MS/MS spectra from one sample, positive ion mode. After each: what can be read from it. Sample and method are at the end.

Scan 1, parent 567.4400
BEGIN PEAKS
79.0548|20.5% <C6H7+>
81.0694|16.3% <C6H9+>
91.0536|9.2% <C7H7+>
93.0698|22.2% <C7H9+>
95.0853|14.6% <C7H11+>
97.0652|8.6%
105.0698|12.1% <C8H9+>
107.0859|17.9% <C8H11+>
109.1007|25.5% <C8H13+>
119.0859|19.3% <C9H11+>
121.1009|41.5% <C9H13+>
123.1145|15.3%
131.0821|14.6%
133.1012|23.7% <C10H13+>
135.1167|27.9% <C10H15+>
145.1021|23.1%
147.1154|11.5%
149.1299|10.8%
159.1172|13.6% <C12H15+>
161.1328|7.9% <C12H17+>
173.1315|9.6% <C13H17+>
185.1314|8.6% <C14H17+>
187.1494|9.8%
209.1367|7.6%
261.2198|10.2% <C18H29O+>
282.2781|20.9%
310.3134|15.9%
567.4404|100.0% <C37H59O4+ precursor>
END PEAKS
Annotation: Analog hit: DG 36:6 | [M+H-H2O]+ | delta -28.0313 | -C2H4. Ion formula C37H59O4+. The formula is firmer than the structure. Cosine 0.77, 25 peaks. Retention 10.7 min.

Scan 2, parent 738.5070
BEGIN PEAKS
95.0852|4.7% <C7H11+>
107.0846|4.5% <C8H11+>
119.0861|3.7%
121.1009|7.5% <C9H13+>
133.1022|4.9%
135.1165|5.7% <C10H15+>
147.1164|4.3% <C11H15+>
149.1323|4.0% <C11H17+>
159.1171|3.9%
184.0733|6.6% <C5H15NO4P+>
219.1746|15.6% <C15H23O+>
220.1770|4.0%
261.2205|5.4% <C18H29O+>
263.2351|4.1%
275.2006|26.9% <C18H27O2+>
276.2050|6.5%
304.2632|38.8% <C20H34NO+>
305.2666|8.3%
306.2774|3.8%
335.2575|23.8% <C21H35O3+>
336.2627|5.9%
349.2371|5.9% <C21H33O4+>
597.4873|100.0% <C39H65O4+ (loss of C2H8NO4P)>
598.4917|44.8%
599.4942|9.8%
609.4512|64.5%
610.4552|32.2%
611.4601|7.7%
END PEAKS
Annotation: Composition C41H73NO8P+; not identified further. (p = 0.99). Retention 10.2 min.

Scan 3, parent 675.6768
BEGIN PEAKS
95.0856|2.8%
97.1016|5.1% <C7H13+>
109.1007|2.9%
111.1163|3.8%
114.0912|3.5%
123.1169|2.9%
128.1069|4.5% <C7H14NO+>
135.1163|4.6% <C10H15+>
139.1114|3.0%
142.1230|3.0%
149.1320|4.4% <C11H17+>
156.1385|4.0% <C9H18NO+>
163.1468|3.1%
170.1538|2.6%
184.1689|2.9%
198.1863|3.4%
212.2011|2.9%
226.2170|3.0%
240.2325|2.5%
254.2458|2.6%
268.2634|2.4%
282.2783|2.4%
303.3044|13.0% <C22H39+>
304.3087|2.5%
321.3159|26.2% <C22H41O+>
322.3199|7.3%
338.3417|100.0% <C22H44NO+>
339.3452|23.9%
END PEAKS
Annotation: Composition C44H87N2O2+; not identified further. Class: Fatty Acyls. (p = 1.00). Retention 9.8 min.

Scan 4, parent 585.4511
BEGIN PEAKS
95.0857|8.2% <C7H11+>
107.0855|6.4% <C8H11+>
109.1008|9.5% <C8H13+>
119.0859|6.6% <C9H11+>
121.1010|13.8% <C9H13+>
123.1165|8.3% <C9H15+>
133.1010|13.4% <C10H13+>
135.1167|15.7% <C10H15+>
145.1015|9.1% <C11H13+>
147.1171|14.1% <C11H15+>
149.1325|10.8% <C11H17+>
159.1167|9.4% <C12H15+>
161.1328|8.6% <C12H17+>
173.1320|10.4% <C13H17+>
187.1485|7.4% <C14H19+>
213.1632|6.5% <C16H21+>
215.1786|9.0% <C16H23+>
233.1900|8.5% <C16H25O+>
259.2057|6.8% <C18H27O+>
261.2216|11.7% <C18H29O+>
307.2262|20.7% <C19H31O3+>
309.2417|6.9% <C19H33O3+>
335.2583|22.9% <C21H35O3+>
337.2725|6.1% <C21H37O3+>
493.4038|9.4% <C34H53O2+ (loss of C3H8O3)>
567.4406|18.1% <C37H59O4+ (loss of H2O)>
568.4431|7.2%
585.4516|100.0% <C37H61O5+ precursor>
END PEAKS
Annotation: Composition C37H61O5+; not identified further. (p = 1.00). Retention 9.8 min.

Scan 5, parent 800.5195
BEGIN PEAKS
86.0967|6.2% <C5H12N+>
93.0694|1.2%
107.0857|1.3%
121.1025|2.8%
135.1156|1.2%
146.9814|75.7% <C2H5NaO4P+>
147.9851|1.7%
164.9924|6.0% <C2H7NaO5P+>
184.0735|8.1%
261.2220|3.1%
463.2227|6.8%
464.2223|1.9%
500.3140|4.9% <C26H47NO6P+>
501.3194|1.4%
522.2969|1.8%
595.4725|28.3% <C39H63O4+>
596.4742|11.6%
597.4796|2.6%
617.4534|83.4%
618.4588|35.6%
619.4604|6.8%
620.4678|1.2%
656.5395|2.3%
741.4467|65.7% <C41H67NaO8P+ (loss of C3H9N)>
742.4500|32.2%
743.4538|6.5%
798.5580|1.3%
800.5194|100.0% <C44H76NNaO8P+ precursor>
END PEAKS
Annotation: Ion C44H76NNaO8P+, likely [M+Na]+ of C44H76NO8P; structure open. Class: Glycerophospholipids. (p = 0.97). Retention 9.9 min.

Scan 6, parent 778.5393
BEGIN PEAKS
121.1008|1.1%
125.0001|1.4%
135.1162|1.3%
184.0734|100.0% <C5H15NO4P+>
185.0769|5.6%
259.2071|1.2%
261.2209|3.7%
315.2319|2.4%
335.2587|15.2% <C21H35O3+>
336.2614|4.4%
337.2688|1.4%
371.2589|1.9%
595.4714|1.4%
609.4518|1.1%
613.4836|2.5%
614.4869|1.6%
649.4839|1.9%
650.4858|1.2%
778.5392|10.1% <C44H77NO8P+ precursor>
END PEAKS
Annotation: Level 3: PC 36:6 | C44H76NO8P | [M+H]+. Retention 10.2 min.

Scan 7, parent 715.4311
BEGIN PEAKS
93.0704|4.4% <C7H9+>
95.0862|3.4%
107.0855|3.8%
120.9660|20.2%
121.1004|6.1% <C9H13+>
135.1157|5.9% <C10H15+>
147.1173|3.0%
149.1305|3.4%
159.1150|3.0%
161.1312|2.9%
259.2037|4.4% <C16H28NaO+>
261.2200|7.3% <C18H29O+>
324.2173|2.7%
335.2590|4.9% <C21H35O3+>
437.2058|8.7% <C21H35NaO6P+>
455.2133|6.7%
587.4597|4.6% <C37H64O3P+ (loss of C2HNaO5)>
588.4669|4.3%
589.4742|2.7%
593.4550|16.3% <C37H62NaO4+ (loss of C2H3O4P)>
594.4602|4.3%
595.4720|60.5%
596.4744|28.7%
597.4816|8.5%
617.4537|100.0% <C39H62NaO4+ (loss of H3PO4)>
618.4581|42.0%
619.4588|10.4%
715.4310|44.9% <C39H65NaO8P+ precursor>
END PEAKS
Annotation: Ion C39H65NaO8P+, likely [M+Na]+ of C39H65O8P; structure open. (p = 0.95). Retention 10.5 min.

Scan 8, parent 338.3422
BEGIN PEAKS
69.0707|34.8% <C5H9+>
81.0704|32.2% <C6H9+>
83.0859|85.1% <C6H11+>
86.0606|25.1% <C4H8NO+>
93.0703|38.8% <C7H9+>
95.0855|64.5% <C7H11+>
97.0646|50.7% <C6H9O+>
97.1012|98.7% <C7H13+>
100.0757|68.2% <C5H10NO+>
107.0857|54.8% <C8H11+>
109.1009|47.9% <C8H13+>
111.0802|56.8% <C7H11O+>
111.1170|42.3% <C8H15+>
114.0912|71.6% <C6H12NO+>
121.1009|76.9% <C9H13+>
125.0959|47.4% <C8H13O+>
128.1067|49.8% <C7H14NO+>
135.1164|100.0% <C10H15+>
139.1115|41.4% <C9H15O+ (loss of C13H29N)>
142.1224|37.0% <C8H16NO+ (loss of C14H28)>
149.1321|70.1% <C11H17+ (loss of C11H27NO)>
153.1272|28.7% <C10H17O+ (loss of C12H27N)>
156.1386|24.3% <C9H18NO+ (loss of C13H26)>
163.1482|35.4% <C12H19+ (loss of C10H25NO)>
296.3315|27.2% <C20H42N+ (loss of C2H2O)>
303.3049|44.3% <C22H39+ (loss of H2O + NH3)>
321.3151|42.4% <C22H41O+ (loss of NH3)>
338.3426|92.3% <C22H44NO+ precursor>
END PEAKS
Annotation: Composition C22H44NO+; not identified further. Class: Fatty Acyls. (p = 1.00). Retention 9.8 min.

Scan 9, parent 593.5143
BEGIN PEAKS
81.0705|2.6%
83.0849|1.7%
95.0853|6.1% <C7H11+>
97.1005|2.1%
107.0859|1.9%
109.1010|6.1% <C8H13+>
119.0866|1.8%
121.1002|1.9%
123.1168|3.3%
133.1006|3.7%
135.1153|3.5%
137.1314|3.2%
147.1162|1.8%
149.1315|2.8%
161.1313|1.7%
163.1474|1.5%
239.2362|3.7%
245.2246|4.8%
257.2470|5.7% <C16H33O2+>
263.2379|9.8%
264.2398|2.1%
313.2741|100.0% <C19H37O3+>
314.2786|21.2%
337.2738|64.3% <C21H37O3+>
338.2755|12.6%
467.3739|2.5%
575.5043|19.8% <C37H67O4+ (loss of H2O)>
576.5059|9.0%
END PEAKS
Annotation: Ion C37H69O5+, likely [M+H]+ of C37H68O5; structure open. Class: Glycerolipids. (p = 1.00). Retention 10.6 min.

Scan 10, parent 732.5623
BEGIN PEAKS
121.1017|2.4%
135.1170|2.3%
245.2261|5.5% <C18H29+>
250.2518|2.2%
261.2211|2.6%
262.2534|26.6% <C18H32N+>
263.2419|7.0%
272.2586|8.5% <C16H34NO2+>
280.2635|40.8% <C18H34NO+>
281.2661|8.4%
298.2741|19.7% <C18H36NO2+>
299.2773|4.5%
304.2623|1.9%
314.2684|3.8%
316.2853|5.0% <C18H38NO3+>
335.2567|2.3%
344.2802|2.4%
516.4797|4.0%
534.4882|19.8% <C34H64NO3+ (loss of C6H14O7)>
535.4923|7.5%
552.4993|100.0% <C34H66NO4+ (loss of C6H12O6)>
553.5029|36.6%
554.5035|6.7%
570.5097|41.8% <C34H68NO5+ (loss of C6H10O5)>
571.5119|17.4%
572.5172|2.7%
595.4720|46.4%
596.4760|15.0%
END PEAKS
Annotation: Ion C40H78NO10+, likely [M+H]+ of C40H77NO10; structure open. Class: Sphingolipids. (p = 0.94). Retention 9.7 min.

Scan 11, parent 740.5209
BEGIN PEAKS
93.0698|2.6%
95.0852|3.8%
107.0852|3.4%
109.1012|3.3%
121.1005|7.4% <C9H13+>
133.1015|2.9%
135.1166|7.0% <C10H15+>
148.9972|100.0%
149.1323|2.9%
150.0020|2.3%
161.1326|2.4%
167.0087|8.5%
261.2217|8.1% <C18H29O+>
265.2532|2.5%
335.2581|7.7% <C21H35O3+>
465.2379|17.2%
466.2378|2.4%
483.2501|3.1%
595.4722|77.0% <C39H63O4+ (loss of C2H12NO4P)>
596.4761|28.9%
597.4786|6.6%
599.5036|41.1% <C39H67O4+ (loss of C2H8NO4P)>
600.5059|18.1%
601.5096|3.7%
617.4547|85.1% <C34H66O7P+ (loss of C7H9NO)>
618.4571|23.4%
619.4587|3.5%
635.4661|4.3%
END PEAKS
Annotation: Lipid: PE 36:4 (C41H74NO8P, [M+H]+). Retention 11.0 min.

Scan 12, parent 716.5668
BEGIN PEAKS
121.1021|1.7%
135.1171|1.8%
149.1331|1.2%
247.2422|3.3%
254.2496|1.1%
264.2693|8.6% <C18H34N+>
265.2702|1.7%
272.2588|10.0% <C16H34NO2+>
273.2620|1.7%
282.2784|19.4% <C18H36NO+>
283.2820|3.9%
300.2892|3.1%
518.4927|6.9% <C34H64NO2+ (loss of C6H14O7)>
519.4969|2.8%
536.5044|100.0% <C34H66NO3+ (loss of C6H12O6)>
537.5079|37.5%
538.5102|7.1%
539.5110|1.0%
554.5150|32.8% <C34H68NO4+ (loss of C6H10O5)>
555.5172|14.1%
556.5217|2.6%
593.4554|1.4%
END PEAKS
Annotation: Ion C40H78NO9+, likely [M+H]+ of C40H77NO9; structure open. (p = 0.99). Retention 10.1 min.

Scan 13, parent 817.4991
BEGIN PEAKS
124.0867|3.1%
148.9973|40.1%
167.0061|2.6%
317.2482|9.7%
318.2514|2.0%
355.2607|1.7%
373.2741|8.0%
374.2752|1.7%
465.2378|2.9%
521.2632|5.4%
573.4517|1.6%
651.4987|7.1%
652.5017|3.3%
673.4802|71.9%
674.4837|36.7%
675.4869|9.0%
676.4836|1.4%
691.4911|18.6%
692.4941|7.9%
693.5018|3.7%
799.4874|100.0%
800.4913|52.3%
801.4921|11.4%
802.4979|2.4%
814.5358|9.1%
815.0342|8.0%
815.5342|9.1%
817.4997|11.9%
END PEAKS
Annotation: Unknown. Retention 10.7 min.

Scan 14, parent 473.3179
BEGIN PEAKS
147.1165|1.0%
173.0350|1.0%
249.0677|19.9% <C13H14O3P+>
250.0707|2.7%
305.1297|49.4% <C17H22O3P+ (loss of C12H24)>
306.1342|11.6%
361.1928|100.0% <C21H30O3P+ (loss of C8H16)>
362.1964|26.8%
363.1997|2.7%
417.2549|21.0% <C25H38O3P+ (loss of C4H8)>
418.2596|5.7%
473.3169|3.6% <C29H46O3P+ precursor>
END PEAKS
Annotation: Ion C29H46O3P+, likely [M+H]+ of C29H45O3P; structure open. (p = 0.94). Retention 9.8 min.
Chance of each structure for C29H45O3P [M+H]+: CC(C)(C)c1ccc(OP(C)(=O)Oc2ccc(C(C)(C)C)cc2C(C)(C)C)c(C(C)(C)C)c1 (25%); bis(2,4-ditert-butylphenyl) methyl phosphite, COP(Oc1ccc(C(C)(C)C)cc1C(C)(C)C)Oc1ccc(C(C)(C)C)cc1C(C)(C)C (14%); Cc1cc(C(C)(C)C)c(OP(O)Oc2ccc(C(C)(C)C)cc2C(C)(C)C)c(C(C)(C)C)c1 (11%); other (50%)

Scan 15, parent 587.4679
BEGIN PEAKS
95.0856|8.8% <C7H11+>
107.0857|9.1% <C8H11+>
109.1020|10.5% <C8H13+>
119.0882|7.2%
121.1010|11.7% <C9H13+>
133.1023|9.2%
135.1164|10.4% <C10H15+>
145.1017|10.5% <C11H13+>
147.1176|7.8% <C11H15+>
149.1310|8.8%
159.1156|8.1%
161.1323|8.3% <C12H17+>
163.1469|7.3%
175.1487|9.6% <C13H19+>
261.2207|16.5% <C18H29O+>
307.2258|17.0% <C19H31O3+>
308.2296|7.9%
309.2416|28.8% <C19H33O3+>
335.2576|22.3% <C21H35O3+>
336.2592|7.5%
337.2758|13.3%
338.2742|7.9%
489.3876|7.6%
495.4214|15.3% <C34H55O2+ (loss of C3H8O3)>
513.4363|11.3%
569.4542|18.9% <C37H61O4+ (loss of H2O)>
570.4579|10.1%
587.4689|100.0% <C37H63O5+ precursor>
END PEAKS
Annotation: Composition C37H63O5+; not identified further. Class: Glycerolipids. (p = 0.98). Retention 10.1 min.

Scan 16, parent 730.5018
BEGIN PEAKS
83.0849|2.2%
85.1027|1.8%
95.0840|1.8%
109.1025|3.4%
123.1164|1.6%
135.1171|2.0%
184.0735|6.8% <C5H15NO4P+>
239.2346|10.3%
240.2420|1.6%
257.2478|1.8%
282.2767|3.6%
313.2723|9.8% <C19H37O3+>
314.2712|2.8%
333.2466|2.0%
351.2560|4.2%
384.3282|2.4%
454.2881|2.0%
545.4567|1.8%
554.5191|1.8%
589.4836|100.0% <C37H65O5+ (loss of C2H8NO4P)>
590.4836|42.2% <C37H67O3P+•>
591.4918|9.5% <C37H68O3P+ (loss of C2H5NO6)>
592.5001|1.5%
603.5309|3.4%
604.5457|1.8%
609.4515|3.7%
728.4819|1.6%
730.4957|5.0% <C39H73NO9P+ precursor>
END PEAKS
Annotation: Composition C39H73NO9P+; not identified further. (p = 0.94). Retention 10.0 min.

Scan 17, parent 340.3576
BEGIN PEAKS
88.0761|10.2% <C4H10NO+>
89.0795|0.6%
270.3156|0.6% <C18H40N+ (loss of C4H6O)>
338.3421|1.0%
340.3578|100.0% <C22H46NO+ precursor>
END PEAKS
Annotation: Ion C22H46NO+, likely [M+H]+ of C22H45NO; structure open. (p = 0.98). Retention 10.0 min.
Chance of each structure for C22H45NO [M+H]+: N-octadecylbutanamide, CCCCCCCCCCCCCCCCCCNC(=O)CCC (11%); 4-octadecylmorpholine, CCCCCCCCCCCCCCCCCCN1CCOCC1 (6%); 2-methyl-N-octadecylpropanamide, CCCCCCCCCCCCCCCCCCNC(=O)C(C)C (3%); other (80%)

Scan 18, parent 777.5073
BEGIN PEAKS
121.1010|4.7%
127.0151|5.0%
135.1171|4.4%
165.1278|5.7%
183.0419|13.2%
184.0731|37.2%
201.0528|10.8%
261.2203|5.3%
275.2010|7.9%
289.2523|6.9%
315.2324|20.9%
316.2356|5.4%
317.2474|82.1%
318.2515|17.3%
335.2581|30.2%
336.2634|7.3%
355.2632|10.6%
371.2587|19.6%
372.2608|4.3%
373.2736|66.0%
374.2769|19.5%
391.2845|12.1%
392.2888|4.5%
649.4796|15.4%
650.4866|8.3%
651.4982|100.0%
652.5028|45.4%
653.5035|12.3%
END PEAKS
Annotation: Unknown. Retention 10.5 min.

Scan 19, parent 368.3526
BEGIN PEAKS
282.3151|100.0% <C19H40N+ (loss of C4H6O2)>
283.3192|17.1%
312.3306|4.7%
326.3413|20.4% <C21H44NO+ (loss of C2H2O)>
END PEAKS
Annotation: Composition C23H46NO2+; not identified further. (p = 0.99). Retention 10.5 min.

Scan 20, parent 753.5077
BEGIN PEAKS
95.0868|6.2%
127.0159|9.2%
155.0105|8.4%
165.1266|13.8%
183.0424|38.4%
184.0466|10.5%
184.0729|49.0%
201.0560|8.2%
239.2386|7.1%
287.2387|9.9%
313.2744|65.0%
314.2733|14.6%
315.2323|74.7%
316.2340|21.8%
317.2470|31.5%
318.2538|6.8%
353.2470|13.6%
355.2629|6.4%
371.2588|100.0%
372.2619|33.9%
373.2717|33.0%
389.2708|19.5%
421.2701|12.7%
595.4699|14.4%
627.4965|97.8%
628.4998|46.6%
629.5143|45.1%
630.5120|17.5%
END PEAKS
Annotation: Not annotated. Retention 10.9 min.

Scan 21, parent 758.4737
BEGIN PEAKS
95.0854|6.6% <C7H11+>
120.9659|43.1%
146.0009|6.3% <C4H5NO3P+>
164.0085|99.2% <C2H8NNaO4P+>
165.0157|4.9% <C6H6NaO4+>
184.0737|57.1%
261.2200|9.6% <C18H29O+>
280.2610|4.6% <C16H35NNaO+>
437.2050|13.8% <C21H35NaO6P+>
438.2140|5.8%
455.2135|7.6%
456.2177|5.6%
575.5062|5.2%
578.5223|9.9%
595.4730|51.6% <C39H63O4+ (loss of C2H7NNaO4P)>
596.4782|21.2%
597.4832|5.3%
617.4548|100.0%
618.4565|40.0%
619.4581|14.7%
715.4315|51.9% <C39H65NaO8P+ (loss of C2H5N)>
716.4365|19.6%
717.4447|5.2% <C39H67NaO8P+ (loss of C2H3N)>
754.5499|12.9%
755.4501|8.6%
755.5491|35.1%
756.5475|8.9%
758.4719|95.4% <C41H70NNaO8P+ precursor>
END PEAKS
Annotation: Composition C41H70NNaO8P+; not identified further. (p = 0.92). Retention 9.7 min.

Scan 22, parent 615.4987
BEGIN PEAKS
95.0859|10.2% <C7H11+>
107.0868|6.1%
109.1013|15.6% <C8H13+>
121.1008|12.5% <C9H13+>
123.1164|11.2% <C9H15+>
133.1008|8.5% <C10H13+>
135.1167|11.9% <C10H15+>
137.1332|5.2% <C10H17+>
145.1008|5.7% <C11H13+>
147.1167|10.6% <C11H15+>
149.1320|9.4% <C11H17+>
159.1170|8.1% <C12H15+>
161.1320|6.8% <C12H17+>
163.1477|6.6% <C12H19+>
173.1321|7.0% <C13H17+>
259.2062|8.2% <C18H27O+>
261.2207|21.7% <C18H29O+>
263.2364|7.9% <C18H31O+>
335.2578|39.4% <C21H35O3+>
336.2613|8.0%
337.2734|34.8% <C21H37O3+>
338.2787|7.8%
339.2882|5.9% <C21H39O3+>
523.4504|8.1% <C36H59O2+ (loss of C3H8O3)>
541.4593|6.9% <C36H61O3+ (loss of C3H6O2)>
597.4875|22.3% <C39H65O4+ (loss of H2O)>
598.4938|10.5%
615.4982|100.0% <C39H67O5+ precursor>
END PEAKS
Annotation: Ion formula probably C39H67O5+. Retention 10.0 min.

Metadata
Source given for the study: food metagenome
Mass spectrometer: maXis
Material: napa cabbage
Method: dilution 1x
Dataset: GFOP - subsets - Qemistree
